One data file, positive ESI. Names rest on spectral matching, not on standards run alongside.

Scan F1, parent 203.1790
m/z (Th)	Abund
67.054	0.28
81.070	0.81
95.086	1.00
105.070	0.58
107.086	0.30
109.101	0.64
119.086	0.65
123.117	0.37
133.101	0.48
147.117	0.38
The ion is C15H23+. (p = 1.00). RT 24.9 min.
Peak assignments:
  67.054 C5H7+ (C10H16 lost)
  81.070 C6H9+ (C9H14 lost)
  95.086 C7H11+ (C8H12 lost)
  105.070 C8H9+ (C7H14 lost)
  107.086 C8H11+ (C7H12 lost)
  109.101 C8H13+ (C7H10 lost)
  119.086 C9H11+ (C6H12 lost)
  123.117 C9H15+ (C6H8 lost)
  133.101 C10H13+ (C5H10 lost)
  147.117 C11H15+ (C4H8 lost)

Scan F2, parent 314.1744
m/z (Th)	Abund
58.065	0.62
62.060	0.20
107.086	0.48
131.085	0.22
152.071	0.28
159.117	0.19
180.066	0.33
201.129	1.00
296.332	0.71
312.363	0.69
The ion is C19H24NO3+. (p = 0.97). RT 25.0 min.
Peak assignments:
  58.065 C3H8N+
  62.060 C2H8NO+
  107.086 C8H11+
  131.085 C10H11+ (C9H13NO3 lost)
  152.071 C8H10NO2+ (C11H14O lost)
  159.117 C12H15+ (C7H9NO3 lost)
  180.066 C9H10NO3+ (C10H14 lost)
  201.129 C14H17O+ (C5H7NO2 lost)

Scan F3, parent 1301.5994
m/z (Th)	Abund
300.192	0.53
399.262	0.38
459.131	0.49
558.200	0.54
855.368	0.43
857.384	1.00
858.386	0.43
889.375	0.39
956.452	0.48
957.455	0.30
No annotation. RT 25.0 min.

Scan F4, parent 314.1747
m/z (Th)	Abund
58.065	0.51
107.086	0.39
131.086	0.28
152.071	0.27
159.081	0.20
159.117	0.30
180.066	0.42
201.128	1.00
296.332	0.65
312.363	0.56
The ion is C19H24NO3+. (p = 0.97). RT 25.1 min.
Peak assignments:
  58.065 C3H8N+
  107.086 C8H11+
  131.086 C10H11+ (C9H13NO3 lost)
  152.071 C8H10NO2+ (C11H14O lost)
  159.081 C11H11O+ (C8H13NO2 lost)
  159.117 C12H15+ (C7H9NO3 lost)
  180.066 C9H10NO3+ (C10H14 lost)
  201.128 C14H17O+ (C5H7NO2 lost)

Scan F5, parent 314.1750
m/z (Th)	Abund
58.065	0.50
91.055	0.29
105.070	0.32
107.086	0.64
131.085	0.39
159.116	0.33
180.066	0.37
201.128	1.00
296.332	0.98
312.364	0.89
The ion is C19H24NO3+. (p = 0.97). RT 25.1 min.
Peak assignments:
  58.065 C3H8N+
  91.055 C7H7+
  105.070 C8H9+
  107.086 C8H11+
  131.085 C10H11+ (C9H13NO3 lost)
  180.066 C9H10NO3+ (C10H14 lost)
  201.128 C14H17O+ (C5H7NO2 lost)

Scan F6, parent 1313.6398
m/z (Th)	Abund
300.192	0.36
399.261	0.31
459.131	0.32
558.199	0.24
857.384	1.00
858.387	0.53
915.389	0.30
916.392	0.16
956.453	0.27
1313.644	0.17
Not annotated. RT 25.2 min.

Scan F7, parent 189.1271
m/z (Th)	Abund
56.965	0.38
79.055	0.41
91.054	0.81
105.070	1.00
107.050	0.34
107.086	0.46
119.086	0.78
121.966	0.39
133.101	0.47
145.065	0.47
The ion is C13H17O+. (p = 0.99). RT 25.2 min.
Peak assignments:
  79.055 C6H7+ (C7H10O lost)
  91.054 C7H7+ (C6H10O lost)
  105.070 C8H9+ (C5H8O lost)
  107.050 C7H7O+ (C6H10 lost)
  107.086 C8H11+ (C5H6O lost)
  119.086 C9H11+ (C4H6O lost)
  133.101 C10H13+ (C3H4O lost)
  145.065 C10H9O+ (C3H8 lost)
Possible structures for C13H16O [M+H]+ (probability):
  5-methyl-2-phenylhex-2-enal, CC(C)CC=C(C=O)c1ccccc1 0.11
  2-Butyl-3-phenyl-2-propen-1-al, CCCCC(C=O)=Cc1ccccc1 0.06
  2,6-dimethyl-2-prop-1-en-2-yl-3H-1-benzofuran, C=C(C)C1(C)Cc2ccc(C)cc2O1 0.04
  none of these 0.79

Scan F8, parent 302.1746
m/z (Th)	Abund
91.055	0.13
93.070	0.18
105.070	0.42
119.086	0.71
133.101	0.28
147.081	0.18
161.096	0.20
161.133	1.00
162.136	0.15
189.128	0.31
The ion is C18H24NO3+. (p = 0.99). RT 25.2 min.
Peak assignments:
  91.055 C7H7+
  93.070 C7H9+
  105.070 C8H9+ (C10H15NO3 lost)
  119.086 C9H11+ (C9H13NO3 lost)
  133.101 C10H13+ (C8H11NO3 lost)
  147.081 C10H11O+ (C8H13NO2 lost)
  161.096 C11H13O+ (C7H11NO2 lost)
  161.133 C12H17+ (C6H7NO3 lost)
  189.128 C13H17O+ (C5H7NO2 lost)

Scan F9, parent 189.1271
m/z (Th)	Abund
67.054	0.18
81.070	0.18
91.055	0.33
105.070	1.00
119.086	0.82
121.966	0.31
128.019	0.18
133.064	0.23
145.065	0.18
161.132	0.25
The ion is C13H17O+. (p = 0.98). RT 25.2 min.
Peak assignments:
  67.054 C5H7+ (C8H10O lost)
  81.070 C6H9+ (C7H8O lost)
  91.055 C7H7+ (C6H10O lost)
  105.070 C8H9+ (C5H8O lost)
  119.086 C9H11+ (C4H6O lost)
  133.064 C9H9O+ (C4H8 lost)
  145.065 C10H9O+ (C3H8 lost)
  161.132 C12H17+ (CO lost)
Possible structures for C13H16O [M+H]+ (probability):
  5-methyl-2-phenylhex-2-enal, CC(C)CC=C(C=O)c1ccccc1 0.25
  2-Butyl-3-phenyl-2-propen-1-al, CCCCC(C=O)=Cc1ccccc1 0.06
  none of these 0.69

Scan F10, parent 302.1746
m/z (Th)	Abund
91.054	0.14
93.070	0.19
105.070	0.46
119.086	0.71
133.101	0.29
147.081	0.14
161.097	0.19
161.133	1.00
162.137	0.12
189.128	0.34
The ion is C18H24NO3+. (p = 0.99). RT 25.3 min.
Peak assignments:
  91.054 C7H7+
  93.070 C7H9+
  105.070 C8H9+ (C10H15NO3 lost)
  119.086 C9H11+ (C9H13NO3 lost)
  133.101 C10H13+ (C8H11NO3 lost)
  147.081 C10H11O+ (C8H13NO2 lost)
  161.097 C11H13O+ (C7H11NO2 lost)
  161.133 C12H17+ (C6H7NO3 lost)
  189.128 C13H17O+ (C5H7NO2 lost)

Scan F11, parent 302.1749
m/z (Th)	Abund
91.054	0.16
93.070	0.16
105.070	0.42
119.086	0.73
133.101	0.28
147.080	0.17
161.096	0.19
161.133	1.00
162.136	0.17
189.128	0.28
The ion is C18H24NO3+. (p = 0.99). RT 25.3 min.
Peak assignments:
  91.054 C7H7+
  93.070 C7H9+
  105.070 C8H9+ (C10H15NO3 lost)
  119.086 C9H11+ (C9H13NO3 lost)
  133.101 C10H13+ (C8H11NO3 lost)
  147.080 C10H11O+ (C8H13NO2 lost)
  161.096 C11H13O+ (C7H11NO2 lost)
  161.133 C12H17+ (C6H7NO3 lost)
  189.128 C13H17O+ (C5H7NO2 lost)

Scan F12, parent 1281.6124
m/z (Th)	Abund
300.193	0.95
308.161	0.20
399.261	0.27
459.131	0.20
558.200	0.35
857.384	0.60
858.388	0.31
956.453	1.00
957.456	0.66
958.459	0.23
No confident match or formula. RT 25.8 min.

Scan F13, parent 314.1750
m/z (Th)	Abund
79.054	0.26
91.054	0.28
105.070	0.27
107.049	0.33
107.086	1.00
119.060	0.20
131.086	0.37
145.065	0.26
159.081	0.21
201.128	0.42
The ion is C19H24NO3+. (p = 0.99). RT 26.0 min.
Peak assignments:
  79.054 C6H7+
  91.054 C7H7+
  105.070 C8H9+
  107.049 C7H7O+
  107.086 C8H11+
  131.086 C10H11+ (C9H13NO3 lost)
  145.065 C10H9O+ (C9H15NO2 lost)
  159.081 C11H11O+ (C8H13NO2 lost)
  201.128 C14H17O+ (C5H7NO2 lost)

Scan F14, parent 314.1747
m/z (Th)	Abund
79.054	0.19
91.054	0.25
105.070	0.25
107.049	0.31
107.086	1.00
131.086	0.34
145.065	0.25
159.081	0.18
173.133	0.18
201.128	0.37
The ion is C19H24NO3+. (p = 0.99). RT 26.0 min.
Peak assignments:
  79.054 C6H7+
  91.054 C7H7+
  105.070 C8H9+
  107.049 C7H7O+
  107.086 C8H11+
  131.086 C10H11+ (C9H13NO3 lost)
  145.065 C10H9O+ (C9H15NO2 lost)
  159.081 C11H11O+ (C8H13NO2 lost)
  173.133 C13H17+ (C6H7NO3 lost)
  201.128 C14H17O+ (C5H7NO2 lost)

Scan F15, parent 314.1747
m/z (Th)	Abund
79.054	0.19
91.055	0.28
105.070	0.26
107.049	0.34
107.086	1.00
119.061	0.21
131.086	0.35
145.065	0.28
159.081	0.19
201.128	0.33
The ion is C19H24NO3+. (p = 0.99). RT 26.0 min.
Peak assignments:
  79.054 C6H7+
  91.055 C7H7+
  105.070 C8H9+
  107.049 C7H7O+
  107.086 C8H11+
  131.086 C10H11+ (C9H13NO3 lost)
  145.065 C10H9O+ (C9H15NO2 lost)
  159.081 C11H11O+ (C8H13NO2 lost)
  201.128 C14H17O+ (C5H7NO2 lost)

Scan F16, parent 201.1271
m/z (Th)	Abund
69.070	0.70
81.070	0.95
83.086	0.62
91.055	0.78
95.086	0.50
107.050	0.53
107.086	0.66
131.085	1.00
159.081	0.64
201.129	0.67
The ion is C14H17O+. (p = 0.94) Co-elutes with F13, which gives this ion as a fragment: possibly formed in the source. RT 26.0 min.
Peak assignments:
  69.070 C5H9+ (C9H8O lost)
  81.070 C6H9+ (C8H8O lost)
  83.086 C6H11+ (C8H6O lost)
  91.055 C7H7+ (C7H10O lost)
  95.086 C7H11+ (C7H6O lost)
  107.050 C7H7O+ (C7H10 lost)
  107.086 C8H11+ (C6H6O lost)
  131.085 C10H11+ (C4H6O lost)
  159.081 C11H11O+ (C3H6 lost)
  201.129 C14H17O+ precursor

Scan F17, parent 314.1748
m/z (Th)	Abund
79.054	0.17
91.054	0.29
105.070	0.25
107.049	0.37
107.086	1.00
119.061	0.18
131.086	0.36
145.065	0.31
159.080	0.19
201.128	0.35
The ion is C19H24NO3+. (p = 0.99). RT 26.0 min.
Peak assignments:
  79.054 C6H7+
  91.054 C7H7+
  105.070 C8H9+
  107.049 C7H7O+
  107.086 C8H11+
  131.086 C10H11+ (C9H13NO3 lost)
  145.065 C10H9O+ (C9H15NO2 lost)
  159.080 C11H11O+ (C8H13NO2 lost)
  201.128 C14H17O+ (C5H7NO2 lost)

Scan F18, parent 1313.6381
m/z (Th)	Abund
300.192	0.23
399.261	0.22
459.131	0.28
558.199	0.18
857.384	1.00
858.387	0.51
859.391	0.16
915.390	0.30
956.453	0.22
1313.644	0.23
Unknown. RT 26.0 min.

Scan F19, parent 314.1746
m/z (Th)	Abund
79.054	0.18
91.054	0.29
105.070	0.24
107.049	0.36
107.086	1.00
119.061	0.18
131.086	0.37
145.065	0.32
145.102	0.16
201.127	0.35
The ion is C19H24NO3+. (p = 0.99). RT 26.0 min.
Peak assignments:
  79.054 C6H7+
  91.054 C7H7+
  105.070 C8H9+
  107.049 C7H7O+
  107.086 C8H11+
  131.086 C10H11+ (C9H13NO3 lost)
  145.065 C10H9O+ (C9H15NO2 lost)
  145.102 C11H13+ (C8H11NO3 lost)
  201.127 C14H17O+ (C5H7NO2 lost)

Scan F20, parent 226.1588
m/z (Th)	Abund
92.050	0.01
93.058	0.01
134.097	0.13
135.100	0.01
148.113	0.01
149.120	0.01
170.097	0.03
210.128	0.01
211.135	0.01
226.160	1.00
The ion is C16H20N+. Class: Benzene and substituted derivatives. (p = 1.00). RT 26.4 min.
Peak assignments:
  92.050 C6H6N+ (C10H14 lost)
  134.097 C9H12N+ (C7H8 lost)
  148.113 C10H14N+ (C6H6 lost)
  149.120 C10H15N+•
  170.097 C12H12N+ (C4H8 lost)
  210.128 C15H16N+ (CH4 lost)
  211.135 C15H17N+•
  226.160 C16H20N+ precursor

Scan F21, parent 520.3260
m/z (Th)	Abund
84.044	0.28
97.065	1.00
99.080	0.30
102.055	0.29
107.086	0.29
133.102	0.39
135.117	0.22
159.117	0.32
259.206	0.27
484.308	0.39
Likely formula C29H45NO7 ([M+H]+, ion C29H46NO7+). (p = 0.80). RT 26.4 min.
Peak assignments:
  84.044 C4H6NO+
  97.065 C6H9O+
  99.080 C6H11O+
  102.055 C4H8NO2+
  107.086 C8H11+
  133.102 C10H13+
  135.117 C10H15+
  159.117 C12H15+
  259.206 C18H27O+
  484.308 C29H42NO5+ (2 H2O lost)
Possible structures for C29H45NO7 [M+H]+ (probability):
  COC(=O)CCC(C)C1CCC2C3C(=NO)CC4CC(OC(C)=O)CCC4(C)C3CC(OC(C)=O)C12C 0.08
  CC(O)C(NC(=O)CCC(C)C1CCC2C3C(C=O)CC4CC(=O)CCC4(C)C3CC(O)C12C)C(=O)O (in silico) 0.08
  none of these 0.84

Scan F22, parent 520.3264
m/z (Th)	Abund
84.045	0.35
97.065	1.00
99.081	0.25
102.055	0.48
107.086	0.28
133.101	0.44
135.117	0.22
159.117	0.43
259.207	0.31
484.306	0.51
Likely formula C29H45NO7 ([M+H]+, ion C29H46NO7+). (p = 0.80). RT 26.4 min.
Peak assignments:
  84.045 C4H6NO+
  97.065 C6H9O+
  99.081 C6H11O+
  102.055 C4H8NO2+
  107.086 C8H11+
  133.101 C10H13+
  135.117 C10H15+
  159.117 C12H15+
  259.207 C18H27O+
  484.306 C29H42NO5+ (2 H2O lost)
Possible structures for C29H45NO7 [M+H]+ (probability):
  COC(=O)CCC(C)C1CCC2C3C(=NO)CC4CC(OC(C)=O)CCC4(C)C3CC(OC(C)=O)C12C 0.08
  CC(O)C(NC(=O)CCC(C)C1CCC2C3C(C=O)CC4CC(=O)CCC4(C)C3CC(O)C12C)C(=O)O (in silico) 0.08
  none of these 0.84

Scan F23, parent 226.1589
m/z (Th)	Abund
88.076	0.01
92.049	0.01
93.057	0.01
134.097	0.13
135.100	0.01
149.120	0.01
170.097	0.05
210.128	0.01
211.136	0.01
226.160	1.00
The ion is C16H20N+. (p = 1.00). RT 26.4 min.
Peak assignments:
  92.049 C6H6N+ (C10H14 lost)
  134.097 C9H12N+ (C7H8 lost)
  149.120 C10H15N+•
  170.097 C12H12N+ (C4H8 lost)
  210.128 C15H16N+ (CH4 lost)
  211.136 C15H17N+•
  226.160 C16H20N+ precursor

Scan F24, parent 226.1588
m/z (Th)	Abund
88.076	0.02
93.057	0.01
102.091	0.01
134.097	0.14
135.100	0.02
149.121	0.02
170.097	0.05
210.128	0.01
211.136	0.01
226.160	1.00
The ion is C16H20N+. (p = 1.00). RT 26.5 min.
Peak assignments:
  134.097 C9H12N+ (C7H8 lost)
  149.121 C10H15N+•
  170.097 C12H12N+ (C4H8 lost)
  210.128 C15H16N+ (CH4 lost)
  226.160 C16H20N+ precursor

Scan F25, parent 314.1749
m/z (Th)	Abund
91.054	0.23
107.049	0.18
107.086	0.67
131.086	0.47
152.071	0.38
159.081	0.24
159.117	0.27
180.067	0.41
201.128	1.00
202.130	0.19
The ion is C19H24NO3+. (p = 0.99). RT 26.6 min.
Peak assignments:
  91.054 C7H7+
  107.049 C7H7O+
  107.086 C8H11+
  131.086 C10H11+ (C9H13NO3 lost)
  152.071 C8H10NO2+ (C11H14O lost)
  159.081 C11H11O+ (C8H13NO2 lost)
  159.117 C12H15+ (C7H9NO3 lost)
  180.067 C9H10NO3+ (C10H14 lost)
  201.128 C14H17O+ (C5H7NO2 lost)

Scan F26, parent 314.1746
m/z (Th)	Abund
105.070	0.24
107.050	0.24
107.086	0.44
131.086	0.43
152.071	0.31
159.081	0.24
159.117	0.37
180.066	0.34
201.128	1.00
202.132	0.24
The ion is C19H24NO3+. (p = 0.99). RT 26.6 min.
Peak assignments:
  105.070 C8H9+
  107.050 C7H7O+
  107.086 C8H11+
  131.086 C10H11+ (C9H13NO3 lost)
  152.071 C8H10NO2+ (C11H14O lost)
  159.081 C11H11O+ (C8H13NO2 lost)
  159.117 C12H15+ (C7H9NO3 lost)
  180.066 C9H10NO3+ (C10H14 lost)
  201.128 C14H17O+ (C5H7NO2 lost)

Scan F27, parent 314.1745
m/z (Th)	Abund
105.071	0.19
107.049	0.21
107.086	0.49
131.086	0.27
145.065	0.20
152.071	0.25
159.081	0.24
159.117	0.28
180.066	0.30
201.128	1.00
The ion is C19H24NO3+. (p = 0.99). RT 26.6 min.
Peak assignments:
  105.071 C8H9+
  107.049 C7H7O+
  107.086 C8H11+
  131.086 C10H11+ (C9H13NO3 lost)
  145.065 C10H9O+ (C9H15NO2 lost)
  152.071 C8H10NO2+ (C11H14O lost)
  159.081 C11H11O+ (C8H13NO2 lost)
  159.117 C12H15+ (C7H9NO3 lost)
  180.066 C9H10NO3+ (C10H14 lost)
  201.128 C14H17O+ (C5H7NO2 lost)

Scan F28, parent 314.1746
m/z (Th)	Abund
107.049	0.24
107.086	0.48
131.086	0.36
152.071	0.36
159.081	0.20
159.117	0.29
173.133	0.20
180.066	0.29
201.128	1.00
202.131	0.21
The ion is C19H24NO3+. (p = 0.99). RT 26.7 min.
Peak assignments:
  107.049 C7H7O+
  107.086 C8H11+
  131.086 C10H11+ (C9H13NO3 lost)
  152.071 C8H10NO2+ (C11H14O lost)
  159.081 C11H11O+ (C8H13NO2 lost)
  159.117 C12H15+ (C7H9NO3 lost)
  173.133 C13H17+ (C6H7NO3 lost)
  180.066 C9H10NO3+ (C10H14 lost)
  201.128 C14H17O+ (C5H7NO2 lost)

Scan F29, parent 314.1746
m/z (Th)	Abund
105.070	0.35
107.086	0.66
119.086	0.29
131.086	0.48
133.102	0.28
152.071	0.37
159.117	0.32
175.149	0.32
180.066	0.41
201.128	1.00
The ion is C19H24NO3+. (p = 0.99). RT 26.7 min.
Peak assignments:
  105.070 C8H9+
  107.086 C8H11+
  119.086 C9H11+ (C10H13NO3 lost)
  131.086 C10H11+ (C9H13NO3 lost)
  133.102 C10H13+ (C9H11NO3 lost)
  152.071 C8H10NO2+ (C11H14O lost)
  159.117 C12H15+ (C7H9NO3 lost)
  175.149 C13H19+ (C6H5NO3 lost)
  180.066 C9H10NO3+ (C10H14 lost)
  201.128 C14H17O+ (C5H7NO2 lost)

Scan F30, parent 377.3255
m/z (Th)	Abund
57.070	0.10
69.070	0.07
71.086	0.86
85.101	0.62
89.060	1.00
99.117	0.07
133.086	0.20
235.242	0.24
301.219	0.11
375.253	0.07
Likely formula C21H44O5 ([M+H]+, ion C21H45O5+). (p = 0.98). RT 26.8 min.
Peak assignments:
  57.070 C4H9+
  69.070 C5H9+
  71.086 C5H11+
  85.101 C6H13+
  99.117 C7H15+
Possible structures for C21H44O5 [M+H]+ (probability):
  2-[2-[2-(2-tridecoxyethoxy)ethoxy]ethoxy]ethanol, CCCCCCCCCCCCCOCCOCCOCCOCCO 0.13
  none of these 0.87

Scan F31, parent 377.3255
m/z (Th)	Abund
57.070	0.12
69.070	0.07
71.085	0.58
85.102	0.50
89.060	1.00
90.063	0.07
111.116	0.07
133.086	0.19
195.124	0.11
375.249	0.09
Likely formula C21H44O5 ([M+H]+, ion C21H45O5+). (p = 0.93). RT 26.8 min.
Peak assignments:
  57.070 C4H9+
  69.070 C5H9+
  71.085 C5H11+
  85.102 C6H13+
  195.124 C8H19O5+ (C13H26 lost)
Possible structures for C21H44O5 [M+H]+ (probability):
  2-[2-[2-(2-tridecoxyethoxy)ethoxy]ethoxy]ethanol, CCCCCCCCCCCCCOCCOCCOCCOCCO 0.57
  none of these 0.43

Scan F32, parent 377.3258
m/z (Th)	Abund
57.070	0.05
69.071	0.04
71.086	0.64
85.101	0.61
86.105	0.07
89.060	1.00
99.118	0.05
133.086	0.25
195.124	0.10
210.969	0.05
Likely formula C21H44O5 ([M+H]+, ion C21H45O5+). (p = 0.94). RT 26.9 min.
Peak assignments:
  57.070 C4H9+
  69.071 C5H9+
  71.086 C5H11+
  85.101 C6H13+
  99.118 C7H15+
  195.124 C8H19O5+ (C13H26 lost)
Possible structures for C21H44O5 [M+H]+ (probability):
  2-[2-[2-(2-tridecoxyethoxy)ethoxy]ethoxy]ethanol, CCCCCCCCCCCCCOCCOCCOCCOCCO 0.57
  none of these 0.43

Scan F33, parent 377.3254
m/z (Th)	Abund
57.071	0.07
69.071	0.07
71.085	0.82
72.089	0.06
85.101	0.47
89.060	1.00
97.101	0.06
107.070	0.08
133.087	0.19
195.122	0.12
Likely formula C21H44O5 ([M+H]+, ion C21H45O5+). (p = 0.95). RT 26.9 min.
Peak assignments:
  57.071 C4H9+
  69.071 C5H9+
  71.085 C5H11+
  85.101 C6H13+
  97.101 C7H13+
  107.070 C4H11O3+
Possible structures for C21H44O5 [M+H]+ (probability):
  2-[2-[2-(2-tridecoxyethoxy)ethoxy]ethoxy]ethanol, CCCCCCCCCCCCCOCCOCCOCCOCCO 0.57
  none of these 0.43

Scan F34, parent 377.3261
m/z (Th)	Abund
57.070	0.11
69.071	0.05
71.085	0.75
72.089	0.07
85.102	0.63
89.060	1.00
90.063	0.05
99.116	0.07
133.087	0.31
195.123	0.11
Likely formula C21H44O5 ([M+H]+, ion C21H45O5+). (p = 0.99). RT 27.0 min.
Peak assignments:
  57.070 C4H9+
  69.071 C5H9+
  71.085 C5H11+
  85.102 C6H13+
  99.116 C7H15+
  195.123 C8H19O5+ (C13H26 lost)
Possible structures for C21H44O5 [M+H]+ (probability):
  2-[2-[2-(2-tridecoxyethoxy)ethoxy]ethoxy]ethanol, CCCCCCCCCCCCCOCCOCCOCCOCCO 0.13
  none of these 0.87

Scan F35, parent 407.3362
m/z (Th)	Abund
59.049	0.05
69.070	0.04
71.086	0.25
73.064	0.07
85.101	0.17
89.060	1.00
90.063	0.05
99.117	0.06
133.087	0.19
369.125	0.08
[M+H]+ of C22H46O6. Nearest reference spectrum Laureth-5, CCCCCCCCCCCCOCCOCCOCCOCCOCCO; the fit is partial, so an isomer is as likely. Chain, branch and double-bond positions are not determined. RT 27.0 min.
Peak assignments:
  69.070 C5H9+
  71.086 C5H11+
  73.064 C4H9O+
  85.101 C6H13+
  99.117 C7H15+

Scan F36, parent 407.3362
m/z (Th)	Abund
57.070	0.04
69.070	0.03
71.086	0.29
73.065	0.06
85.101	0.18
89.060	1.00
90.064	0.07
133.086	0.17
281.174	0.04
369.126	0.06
Tentative: Laureth-5 (C22H46O6, [M+H]+), O(CCOCCO)CCOCCOCCOCCCCCCCCCCCC, or a close isomer. Branching and double-bond position are not determined by this spectrum. RT 27.0 min.
Peak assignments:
  57.070 C4H9+
  69.070 C5H9+
  71.086 C5H11+
  73.065 C4H9O+
  85.101 C6H13+

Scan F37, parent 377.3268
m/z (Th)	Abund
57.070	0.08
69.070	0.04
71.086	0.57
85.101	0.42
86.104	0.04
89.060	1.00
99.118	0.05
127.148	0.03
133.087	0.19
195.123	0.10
Likely formula C21H44O5 ([M+H]+, ion C21H45O5+). (p = 0.96). RT 27.0 min.
Peak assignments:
  57.070 C4H9+
  71.086 C5H11+
  85.101 C6H13+
  99.118 C7H15+
  195.123 C8H19O5+ (C13H26 lost)
Possible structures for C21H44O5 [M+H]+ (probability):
  2-[2-[2-(2-tridecoxyethoxy)ethoxy]ethoxy]ethanol, CCCCCCCCCCCCCOCCOCCOCCOCCO 0.57
  none of these 0.43

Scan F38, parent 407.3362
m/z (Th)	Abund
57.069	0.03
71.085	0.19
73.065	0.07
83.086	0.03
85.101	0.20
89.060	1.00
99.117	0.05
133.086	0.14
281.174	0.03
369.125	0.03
Level 3: C22H46O6 | [M+H]+ | Laureth-5 or isomer | O(CCO)CCOCCOCCOCCOCCCCCCCCCCCC Chain, branch and double-bond positions are not determined. RT 27.1 min.
Peak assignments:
  57.069 C4H9+
  71.085 C5H11+
  73.065 C4H9O+
  83.086 C6H11+
  85.101 C6H13+
  99.117 C7H15+

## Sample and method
Species: Streptomyces
MS platform: maXis
Preparation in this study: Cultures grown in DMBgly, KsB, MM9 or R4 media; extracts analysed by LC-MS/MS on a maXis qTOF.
This injection: medium: R4; strain: DH12
Dataset: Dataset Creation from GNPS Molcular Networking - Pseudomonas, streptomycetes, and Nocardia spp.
Tags: paired omics, Pseudomonas, Nocardia, Streptomycetes
MassIVE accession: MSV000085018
